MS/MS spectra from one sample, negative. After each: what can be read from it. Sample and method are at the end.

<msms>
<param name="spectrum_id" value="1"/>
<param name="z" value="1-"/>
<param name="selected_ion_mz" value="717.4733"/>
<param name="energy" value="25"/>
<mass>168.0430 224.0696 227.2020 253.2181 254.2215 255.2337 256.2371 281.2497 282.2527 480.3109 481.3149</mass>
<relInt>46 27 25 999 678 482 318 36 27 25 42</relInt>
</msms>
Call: Ion formula probably C38H70O10P-. RT 9.5 min.
Fragment ions: 253.2181: C16H29O2- | 255.2337: C16H31O2-

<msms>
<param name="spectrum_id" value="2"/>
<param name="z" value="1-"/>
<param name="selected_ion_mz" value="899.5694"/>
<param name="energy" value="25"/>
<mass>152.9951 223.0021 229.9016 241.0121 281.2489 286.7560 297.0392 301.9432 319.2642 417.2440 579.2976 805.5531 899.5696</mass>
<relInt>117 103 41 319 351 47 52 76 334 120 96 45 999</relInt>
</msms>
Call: Level 3: PI 18:1_21:3 | C48H85O13P | [M-H]-. RT 9.5 min.
Fragment ions: 223.0021: C6H8O7P- | 241.0121: C6H10O8P- | 281.2489: C18H33O2- | 297.0392: C9H14O9P- | 319.2642: C21H35O2- | 417.2440: C28H33O3- | 899.5696: precursor

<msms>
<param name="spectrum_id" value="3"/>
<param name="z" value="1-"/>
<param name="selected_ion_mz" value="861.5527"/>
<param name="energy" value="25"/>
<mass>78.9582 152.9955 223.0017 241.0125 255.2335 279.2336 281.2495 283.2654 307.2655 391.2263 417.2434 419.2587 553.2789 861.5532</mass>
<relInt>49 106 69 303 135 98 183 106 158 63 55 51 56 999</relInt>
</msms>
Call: Level 3: PI 36:2 | C45H83O13P | [M-H]-. RT 9.5 min.
Fragment ions: 152.9955: C3H6O5P- | 223.0017: C6H8O7P- | 241.0125: C6H10O8P- | 255.2335: C16H31O2- | 279.2336: C18H31O2- | 281.2495: C18H33O2- | 283.2654: C18H35O2- | 307.2655: C20H35O2- | 391.2263: C19H36O6P- | 417.2434: C21H38O6P- | 419.2587: C21H40O6P- | 553.2789: C25H46O11P- | 861.5532: precursor

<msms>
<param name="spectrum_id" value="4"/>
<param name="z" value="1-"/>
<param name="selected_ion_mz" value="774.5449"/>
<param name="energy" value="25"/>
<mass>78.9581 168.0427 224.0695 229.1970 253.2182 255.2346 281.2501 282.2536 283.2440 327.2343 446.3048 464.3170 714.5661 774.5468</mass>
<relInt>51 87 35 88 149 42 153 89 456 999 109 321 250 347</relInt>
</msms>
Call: The ion is C45H77NO7P-. Estimated probability 0.95. RT 9.5 min.
Fragment ions: 168.0427: C4H11NO4P- | 229.1970: C17H25- | 253.2182: C16H29O2- | 255.2346: C16H31O2- | 281.2501: C18H33O2- | 283.2440: C21H31- | 327.2343: C22H31O2- | 446.3048: C23H45NO5P- | 774.5468: precursor

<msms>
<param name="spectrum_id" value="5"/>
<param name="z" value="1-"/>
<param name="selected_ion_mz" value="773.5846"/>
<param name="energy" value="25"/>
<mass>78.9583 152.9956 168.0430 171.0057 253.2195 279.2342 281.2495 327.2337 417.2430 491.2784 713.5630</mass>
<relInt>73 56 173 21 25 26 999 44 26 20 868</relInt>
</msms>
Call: Fragments are those of a sphingomyelin. Mass fits SM 36:2;O2, C41H81N2O6P, as [M+HCOO]-. Sum composition; the individual chains are not resolved. RT 9.6 min.
Fragment ions: 168.0430: C4H11NO4P- | 281.2495: C18H33O2- | 327.2337: C22H31O2- | 713.5630: C40H78N2O6P- (loss of C2H4O2)

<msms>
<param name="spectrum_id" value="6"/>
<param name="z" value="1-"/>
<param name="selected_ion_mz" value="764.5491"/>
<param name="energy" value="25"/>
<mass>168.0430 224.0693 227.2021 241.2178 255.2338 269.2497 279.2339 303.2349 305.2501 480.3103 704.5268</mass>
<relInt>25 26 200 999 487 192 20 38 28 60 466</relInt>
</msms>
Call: phosphatidylcholine; PC 31:0; C39H78NO8P; [M+HCOO]-. RT 9.6 min.
Fragment ions: 227.2021: C14H27O2- | 241.2178: C15H29O2- | 255.2338: C16H31O2- | 269.2497: C17H33O2- | 480.3103: C23H47NO7P- | 704.5268: C38H75NO8P- (loss of C2H4O2)

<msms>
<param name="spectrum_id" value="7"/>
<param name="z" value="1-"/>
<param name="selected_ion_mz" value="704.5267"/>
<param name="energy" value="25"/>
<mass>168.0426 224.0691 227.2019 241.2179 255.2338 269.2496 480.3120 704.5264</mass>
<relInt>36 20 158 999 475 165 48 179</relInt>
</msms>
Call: The ion is C38H75NO8P-. Estimated probability 1.00. RT 9.6 min.
Fragment ions: 227.2019: C14H27O2- | 241.2179: C15H29O2- | 255.2338: C16H31O2- | 269.2496: C17H33O2- | 480.3120: C23H47NO7P- | 704.5264: precursor

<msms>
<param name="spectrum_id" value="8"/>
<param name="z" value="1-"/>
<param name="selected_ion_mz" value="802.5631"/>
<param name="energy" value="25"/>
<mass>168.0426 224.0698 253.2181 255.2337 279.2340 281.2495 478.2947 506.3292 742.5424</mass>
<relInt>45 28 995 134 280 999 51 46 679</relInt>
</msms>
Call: [M+HCOO]- of PC 16:1_18:1, C42H80NO8P (rule-based lipid annotation). RT 9.6 min.
Fragment ions: 253.2181: C16H29O2- | 255.2337: C16H31O2- | 279.2340: C18H31O2- | 281.2495: C18H33O2- | 478.2947: C23H45NO7P- | 742.5424: C41H77NO8P- (loss of C2H4O2)

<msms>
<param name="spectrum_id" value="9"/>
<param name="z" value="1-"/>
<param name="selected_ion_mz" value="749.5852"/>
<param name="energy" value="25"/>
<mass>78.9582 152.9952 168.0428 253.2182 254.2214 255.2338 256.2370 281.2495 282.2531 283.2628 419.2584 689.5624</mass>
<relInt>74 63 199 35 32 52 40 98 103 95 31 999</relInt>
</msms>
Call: Lipid: SM 34:0;O2 (C39H81N2O6P, [M+HCOO]-). RT 9.6 min.
Fragment ions: 168.0428: C4H11NO4P- | 255.2338: C16H31O2- | 281.2495: C18H33O2- | 689.5624: C38H78N2O6P- (loss of C2H4O2)

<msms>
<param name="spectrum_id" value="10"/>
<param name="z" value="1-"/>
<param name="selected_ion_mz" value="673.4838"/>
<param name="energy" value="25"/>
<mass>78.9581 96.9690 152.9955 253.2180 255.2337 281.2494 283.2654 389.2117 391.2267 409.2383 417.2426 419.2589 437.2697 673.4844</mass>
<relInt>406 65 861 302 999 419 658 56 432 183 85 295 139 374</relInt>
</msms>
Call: PA 34:1, C37H71O8P, [M-H]-; phosphatidic acid by its class-specific fragments. RT 9.6 min.
Fragment ions: 96.9690: H2O4P- | 152.9955: C3H6O5P- | 253.2180: C16H29O2- | 255.2337: C16H31O2- | 281.2494: C18H33O2- | 283.2654: C18H35O2- | 389.2117: C19H34O6P- | 391.2267: C19H36O6P- | 409.2383: C19H38O7P- | 417.2426: C21H38O6P- | 419.2589: C21H40O6P- | 437.2697: C21H42O7P- | 673.4844: precursor

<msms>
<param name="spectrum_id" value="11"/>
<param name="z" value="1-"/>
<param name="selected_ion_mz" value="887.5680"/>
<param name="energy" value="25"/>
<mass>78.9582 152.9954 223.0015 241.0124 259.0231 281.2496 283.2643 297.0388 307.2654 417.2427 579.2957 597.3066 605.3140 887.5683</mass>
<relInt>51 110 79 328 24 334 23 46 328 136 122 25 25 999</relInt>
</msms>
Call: Fragments are those of a phosphatidylinositol. Mass fits PI 18:1_20:2, C47H85O13P, as [M-H]-. RT 9.6 min.
Fragment ions: 152.9954: C3H6O5P- | 223.0015: C6H8O7P- | 241.0124: C6H10O8P- | 259.0231: C6H12O9P- | 281.2496: C18H33O2- | 283.2643: C18H35O2- | 297.0388: C9H14O9P- | 307.2654: C20H35O2- | 417.2427: C21H38O6P- | 579.2957: C27H48O11P- | 597.3066: C27H50O12P- | 887.5683: precursor

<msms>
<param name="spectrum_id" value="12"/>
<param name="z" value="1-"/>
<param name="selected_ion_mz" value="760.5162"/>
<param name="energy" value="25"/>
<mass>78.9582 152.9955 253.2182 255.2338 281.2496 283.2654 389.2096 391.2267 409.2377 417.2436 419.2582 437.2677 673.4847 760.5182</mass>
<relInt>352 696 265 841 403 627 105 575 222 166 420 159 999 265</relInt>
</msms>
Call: [M-H]- of PS 34:1, C40H76NO10P (rule-based lipid annotation). RT 9.6 min.
Fragment ions: 152.9955: C3H6O5P- | 253.2182: C16H29O2- | 255.2338: C16H31O2- | 281.2496: C18H33O2- | 283.2654: C18H35O2- | 391.2267: C19H36O6P- | 409.2377: C19H38O7P- | 419.2582: C21H40O6P- | 437.2677: C21H42O7P- | 673.4847: C37H70O8P- (loss of C3H5NO2) | 760.5182: precursor

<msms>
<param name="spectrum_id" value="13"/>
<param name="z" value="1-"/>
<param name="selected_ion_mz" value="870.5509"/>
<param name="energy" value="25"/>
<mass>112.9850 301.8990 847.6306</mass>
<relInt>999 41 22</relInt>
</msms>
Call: The ion is C44H82NNaO12P-. Another ion of the same compound would help confirm this. Estimated probability 0.98. RT 9.6 min.
Fragment ions: 112.9850: C2H2NaO4-

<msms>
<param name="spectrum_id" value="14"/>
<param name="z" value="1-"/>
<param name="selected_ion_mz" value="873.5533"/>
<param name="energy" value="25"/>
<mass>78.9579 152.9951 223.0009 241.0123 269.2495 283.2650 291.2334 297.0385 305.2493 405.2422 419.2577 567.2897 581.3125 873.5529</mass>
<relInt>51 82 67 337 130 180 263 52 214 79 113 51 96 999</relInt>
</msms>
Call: phosphatidylinositol; PI 37:3; C46H83O13P; [M-H]-. Sum composition; the individual chains are not resolved. RT 9.6 min.
Fragment ions: 241.0123: C6H10O8P- | 269.2495: C17H33O2- | 283.2650: C18H35O2- | 291.2334: C19H31O2- | 297.0385: C9H14O9P- | 305.2493: C20H33O2- | 405.2422: C20H38O6P- | 419.2577: C21H40O6P- | 581.3125: C27H50O11P- | 873.5529: precursor

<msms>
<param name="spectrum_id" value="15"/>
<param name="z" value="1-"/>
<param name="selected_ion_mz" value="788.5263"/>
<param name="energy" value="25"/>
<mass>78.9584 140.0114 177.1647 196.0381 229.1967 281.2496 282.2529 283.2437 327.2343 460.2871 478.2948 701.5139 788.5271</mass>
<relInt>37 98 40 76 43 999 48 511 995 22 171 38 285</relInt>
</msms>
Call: Level 3: PE 18:1_22:6 | C45H76NO8P | [M-H]-. Double-bond positions are not determined. RT 9.6 min.
Fragment ions: 140.0114: C2H7NO4P- | 177.1647: C13H21- | 196.0381: C5H11NO5P- | 229.1967: C17H25- | 281.2496: C18H33O2- | 283.2437: C21H31- | 327.2343: C22H31O2- | 478.2948: C23H45NO7P- | 788.5271: precursor

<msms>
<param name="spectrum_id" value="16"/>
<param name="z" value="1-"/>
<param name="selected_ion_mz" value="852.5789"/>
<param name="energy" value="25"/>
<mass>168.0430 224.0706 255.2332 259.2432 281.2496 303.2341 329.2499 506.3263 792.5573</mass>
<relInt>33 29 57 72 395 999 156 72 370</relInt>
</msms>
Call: Level 3: PC 18:1_20:4 | C46H82NO8P | [M+HCOO]-. RT 9.6 min.
Fragment ions: 255.2332: C16H31O2- | 259.2432: C19H31- | 281.2496: C18H33O2- | 303.2341: C20H31O2- | 329.2499: C22H33O2- | 506.3263: C25H49NO7P- | 792.5573: C45H79NO8P- (loss of C2H4O2)

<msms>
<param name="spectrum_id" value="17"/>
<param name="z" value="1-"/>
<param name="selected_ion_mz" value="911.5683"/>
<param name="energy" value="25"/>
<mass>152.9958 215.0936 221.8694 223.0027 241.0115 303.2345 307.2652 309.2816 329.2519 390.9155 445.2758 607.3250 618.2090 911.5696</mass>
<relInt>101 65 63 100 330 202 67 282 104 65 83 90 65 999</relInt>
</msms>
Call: Lipid: PI 20:1_20:4 (C49H85O13P, [M-H]-). RT 9.6 min.
Fragment ions: 152.9958: C3H6O5P- | 215.0936: C10H15O5- | 223.0027: C6H8O7P- | 303.2345: C20H31O2- | 307.2652: C20H35O2- | 309.2816: C20H37O2- | 445.2758: C30H37O3- | 911.5696: precursor

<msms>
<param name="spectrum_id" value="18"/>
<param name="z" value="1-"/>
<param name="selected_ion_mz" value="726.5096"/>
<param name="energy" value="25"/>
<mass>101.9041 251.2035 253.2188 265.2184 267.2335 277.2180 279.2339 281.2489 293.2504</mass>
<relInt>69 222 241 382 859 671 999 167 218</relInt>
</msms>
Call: Ion C40H73NO8P-, likely [M-H]- of C40H74NO8P; structure open. Likely class: Glycerophospholipids. Estimated probability 0.99. RT 9.6 min.
Fragment ions: 253.2188: C16H29O2- | 265.2184: C17H29O2- | 267.2335: C17H31O2- | 277.2180: C18H29O2- | 279.2339: C18H31O2- | 281.2489: C18H33O2- | 293.2504: C19H33O2-

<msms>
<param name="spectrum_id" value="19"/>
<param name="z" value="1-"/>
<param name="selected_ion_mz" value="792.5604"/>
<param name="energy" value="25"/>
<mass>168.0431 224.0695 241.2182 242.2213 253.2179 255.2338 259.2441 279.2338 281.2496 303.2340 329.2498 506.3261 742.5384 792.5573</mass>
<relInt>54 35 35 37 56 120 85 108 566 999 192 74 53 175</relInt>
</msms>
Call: The ion is C45H79NO8P-. Estimated probability 1.00. RT 9.6 min.
Fragment ions: 168.0431: C4H11NO4P- | 253.2179: C16H29O2- | 255.2338: C16H31O2- | 259.2441: C19H31- | 279.2338: C18H31O2- | 281.2496: C18H33O2- | 303.2340: C20H31O2- | 329.2498: C22H33O2- | 506.3261: C25H49NO7P- | 792.5573: precursor

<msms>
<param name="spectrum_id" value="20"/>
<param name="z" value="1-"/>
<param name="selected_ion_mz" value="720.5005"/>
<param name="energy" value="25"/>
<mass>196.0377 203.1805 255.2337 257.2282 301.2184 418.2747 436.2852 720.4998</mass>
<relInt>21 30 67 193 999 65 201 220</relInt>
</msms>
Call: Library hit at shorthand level: PE O-36:6 | C41H72NO7P | [M-H]-. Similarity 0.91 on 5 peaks. RT 9.6 min.
Fragment ions: 257.2282: C19H29- | 301.2184: C20H29O2- | 418.2747: C21H41NO5P- | 436.2852: C21H43NO6P- | 720.4998: precursor

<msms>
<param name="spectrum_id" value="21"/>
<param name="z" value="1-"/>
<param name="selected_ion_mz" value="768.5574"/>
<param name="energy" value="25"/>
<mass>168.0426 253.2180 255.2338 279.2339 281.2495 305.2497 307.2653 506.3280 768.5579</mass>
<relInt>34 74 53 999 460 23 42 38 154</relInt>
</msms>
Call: Ion C43H79NO8P-, likely [M-H]- of C43H80NO8P; structure open. Estimated probability 0.99. RT 9.7 min.
Structure candidates for C43H80NO8P [M-H]-, most likely first: 0.14 PE-NMe2(18:2(9Z,12Z)/18:1(9Z)), CCCCCC=CCC=CCCCCCCCC(=O)OCC(COP(=O)(O)OCCN(C)C)OC(=O)CCCCCCCC=CCCCCCCCC | 0.03 PE-NMe2(18:1(9Z)/18:2(9Z,12Z)), CCCCCC=CCC=CCCCCCCCC(=O)OC(COC(=O)CCCCCCCC=CCCCCCCCC)COP(=O)(O)OCCN(C)C | 0.83 none of these
Fragment ions: 253.2180: C16H29O2- | 255.2338: C16H31O2- | 279.2339: C18H31O2- | 281.2495: C18H33O2- | 307.2653: C20H35O2- | 768.5579: precursor

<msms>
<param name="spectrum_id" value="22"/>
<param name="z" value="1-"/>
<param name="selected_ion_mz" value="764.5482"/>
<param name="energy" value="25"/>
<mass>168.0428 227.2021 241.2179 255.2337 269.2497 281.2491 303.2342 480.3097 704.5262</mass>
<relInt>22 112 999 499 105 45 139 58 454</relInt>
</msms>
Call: Head-group and chain ions give phosphatidylcholine: PC 15:0_16:0, C39H78NO8P, [M+HCOO]-. RT 9.7 min.
Fragment ions: 227.2021: C14H27O2- | 241.2179: C15H29O2- | 255.2337: C16H31O2- | 269.2497: C17H33O2- | 281.2491: C18H33O2- | 303.2342: C20H31O2- | 480.3097: C23H47NO7P- | 704.5262: C38H75NO8P- (loss of C2H4O2)

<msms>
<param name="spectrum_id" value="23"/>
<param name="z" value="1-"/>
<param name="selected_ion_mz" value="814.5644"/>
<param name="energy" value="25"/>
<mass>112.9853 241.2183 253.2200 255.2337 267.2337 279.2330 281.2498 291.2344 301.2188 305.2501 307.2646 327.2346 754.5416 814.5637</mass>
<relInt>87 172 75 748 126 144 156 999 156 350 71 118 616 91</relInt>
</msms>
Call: phosphatidylcholine; PC 16:0_19:3; C43H80NO8P; [M+HCOO]-. RT 9.7 min.
Fragment ions: 241.2183: C15H29O2- | 255.2337: C16H31O2- | 267.2337: C17H31O2- | 279.2330: C18H31O2- | 281.2498: C18H33O2- | 291.2344: C19H31O2- | 301.2188: C20H29O2- | 305.2501: C20H33O2- | 307.2646: C20H35O2- | 327.2346: C22H31O2- | 754.5416: C42H77NO8P- (loss of C2H4O2) | 814.5637: precursor

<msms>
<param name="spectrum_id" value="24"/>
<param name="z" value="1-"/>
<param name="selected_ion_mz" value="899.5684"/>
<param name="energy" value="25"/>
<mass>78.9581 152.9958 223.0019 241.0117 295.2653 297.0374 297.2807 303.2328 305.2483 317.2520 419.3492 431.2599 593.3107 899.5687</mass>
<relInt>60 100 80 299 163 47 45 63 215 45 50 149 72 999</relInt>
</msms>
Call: Lipid: PI 19:1_20:3 (C48H85O13P, [M-H]-). RT 9.7 min.
Fragment ions: 152.9958: C3H6O5P- | 223.0019: C6H8O7P- | 241.0117: C6H10O8P- | 295.2653: C19H35O2- | 297.2807: C19H37O2- | 431.2599: C29H35O3- | 593.3107: C28H50O11P- | 899.5687: precursor

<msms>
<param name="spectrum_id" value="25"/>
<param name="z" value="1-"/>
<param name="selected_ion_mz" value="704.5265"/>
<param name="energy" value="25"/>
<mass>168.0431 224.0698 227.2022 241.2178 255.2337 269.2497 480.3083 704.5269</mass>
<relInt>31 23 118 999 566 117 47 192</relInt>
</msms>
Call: The ion is C38H75NO8P-. Estimated probability 1.00. RT 9.7 min.
Fragment ions: 227.2022: C14H27O2- | 241.2178: C15H29O2- | 255.2337: C16H31O2- | 269.2497: C17H33O2- | 704.5269: precursor

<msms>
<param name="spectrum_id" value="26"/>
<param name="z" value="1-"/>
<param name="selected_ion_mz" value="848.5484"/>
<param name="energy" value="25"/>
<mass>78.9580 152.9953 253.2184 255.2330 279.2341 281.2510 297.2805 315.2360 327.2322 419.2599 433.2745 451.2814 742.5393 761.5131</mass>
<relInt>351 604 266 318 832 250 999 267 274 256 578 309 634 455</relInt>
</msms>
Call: Fragments are those of a phosphatidylserine. Mass fits PS 19:0_22:6, C47H80NO10P, as [M-H]-. RT 9.7 min.
Fragment ions: 152.9953: C3H6O5P- | 253.2184: C16H29O2- | 255.2330: C16H31O2- | 279.2341: C18H31O2- | 297.2805: C19H37O2- | 327.2322: C15H36O5P- | 419.2599: C28H35O3- | 433.2745: C22H42O6P- | 761.5131: C44H74O8P- (loss of C3H5NO2)

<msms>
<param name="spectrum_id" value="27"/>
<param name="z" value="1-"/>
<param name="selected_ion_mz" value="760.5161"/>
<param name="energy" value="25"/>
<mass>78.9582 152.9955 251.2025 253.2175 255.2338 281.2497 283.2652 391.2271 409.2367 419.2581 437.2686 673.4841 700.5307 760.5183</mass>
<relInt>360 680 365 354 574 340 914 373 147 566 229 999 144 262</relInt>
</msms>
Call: phosphatidylserine; PS 34:1; C40H76NO10P; [M-H]-. RT 9.7 min.
Fragment ions: 152.9955: C3H6O5P- | 251.2025: C16H27O2- | 253.2175: C16H29O2- | 255.2338: C16H31O2- | 281.2497: C18H33O2- | 283.2652: C18H35O2- | 391.2271: C19H36O6P- | 409.2367: C19H38O7P- | 419.2581: C21H40O6P- | 437.2686: C21H42O7P- | 673.4841: C37H70O8P- (loss of C3H5NO2) | 760.5183: precursor

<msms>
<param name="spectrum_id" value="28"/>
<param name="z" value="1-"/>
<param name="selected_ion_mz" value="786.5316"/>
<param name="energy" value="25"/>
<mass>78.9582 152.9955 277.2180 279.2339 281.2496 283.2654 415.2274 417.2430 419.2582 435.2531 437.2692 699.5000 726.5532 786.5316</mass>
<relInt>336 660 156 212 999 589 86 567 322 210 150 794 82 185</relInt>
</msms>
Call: Fragments are those of a phosphatidylserine. Mass fits PS 18:1_18:1, C42H78NO10P, as [M-H]-. RT 9.7 min.
Fragment ions: 152.9955: C3H6O5P- | 277.2180: C18H29O2- | 279.2339: C18H31O2- | 281.2496: C18H33O2- | 283.2654: C18H35O2- | 415.2274: C21H36O6P- | 417.2430: C21H38O6P- | 419.2582: C21H40O6P- | 435.2531: C21H40O7P- | 437.2692: C21H42O7P- | 699.5000: C39H72O8P- (loss of C3H5NO2) | 786.5316: precursor

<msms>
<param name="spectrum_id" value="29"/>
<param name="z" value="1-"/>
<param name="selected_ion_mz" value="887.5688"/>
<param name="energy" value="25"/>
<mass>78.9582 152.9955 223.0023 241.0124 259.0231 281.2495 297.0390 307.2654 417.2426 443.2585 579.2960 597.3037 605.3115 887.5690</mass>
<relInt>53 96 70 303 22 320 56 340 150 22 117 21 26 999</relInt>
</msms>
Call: Lipid: PI 18:1_20:2 (C47H85O13P, [M-H]-). RT 9.7 min.
Fragment ions: 152.9955: C3H6O5P- | 223.0023: C6H8O7P- | 241.0124: C6H10O8P- | 259.0231: C6H12O9P- | 281.2495: C18H33O2- | 297.0390: C9H14O9P- | 307.2654: C20H35O2- | 417.2426: C21H38O6P- | 443.2585: C23H40O6P- | 579.2960: C27H48O11P- | 605.3115: C29H50O11P- | 887.5690: precursor

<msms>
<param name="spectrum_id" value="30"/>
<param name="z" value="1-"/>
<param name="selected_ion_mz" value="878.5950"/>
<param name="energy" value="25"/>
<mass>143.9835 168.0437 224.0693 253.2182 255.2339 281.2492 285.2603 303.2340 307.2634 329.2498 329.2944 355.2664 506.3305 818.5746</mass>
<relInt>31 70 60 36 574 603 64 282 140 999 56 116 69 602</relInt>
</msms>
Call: phosphatidylcholine; PC 18:1_22:5; C48H84NO8P; [M+HCOO]-. RT 9.7 min.
Fragment ions: 168.0437: C4H11NO4P- | 224.0693: C7H15NO5P- | 255.2339: C16H31O2- | 281.2492: C18H33O2- | 285.2603: C21H33- | 303.2340: C20H31O2- | 329.2498: C22H33O2- | 818.5746: C47H81NO8P- (loss of C2H4O2)

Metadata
Organism or sample type: Homo sapiens
MS platform: ABI Sciex 6600 TripleTOF
Preparation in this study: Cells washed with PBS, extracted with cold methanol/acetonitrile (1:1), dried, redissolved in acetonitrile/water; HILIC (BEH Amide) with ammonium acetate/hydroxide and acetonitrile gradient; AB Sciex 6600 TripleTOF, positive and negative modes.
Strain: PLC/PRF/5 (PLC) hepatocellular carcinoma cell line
Material: Cultured cells
Genotype: circLARP2 knockout
This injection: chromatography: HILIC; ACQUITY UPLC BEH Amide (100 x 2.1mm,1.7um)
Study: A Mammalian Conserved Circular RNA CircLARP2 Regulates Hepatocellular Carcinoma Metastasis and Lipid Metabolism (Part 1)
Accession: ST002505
